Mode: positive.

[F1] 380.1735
72.0483/11, 84.0515/2, 86.0658/3,
103.0266/3, 110.0449/3, 120.0537/100,
121.0575/13, 129.0775/5 [C4H9N4O+], 166.0626/3,
169.1101/2, 219.1300/16 [C13H16FN2+], 220.1346/3,
235.0946/6, 281.0982/5, 353.1671/5
Best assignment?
Ion C17H23FN5O4+; neutral C17H22FN5O4, RDBE 9; structure open. Retention 1.4 min.

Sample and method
Study organism: Several mushrooms species
Mass spectrometer: impact HD
Study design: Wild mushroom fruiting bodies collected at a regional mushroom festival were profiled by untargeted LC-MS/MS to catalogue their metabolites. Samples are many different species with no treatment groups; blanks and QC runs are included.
Sample metadata: setting: wild collected, mushroom festival, rural; material: mushroom fruiting body tissue; extract: methanol
Study: Mount Pisgah Mushrooms 2019 Samples
Keywords: Mushrooms, Mount Pisgah
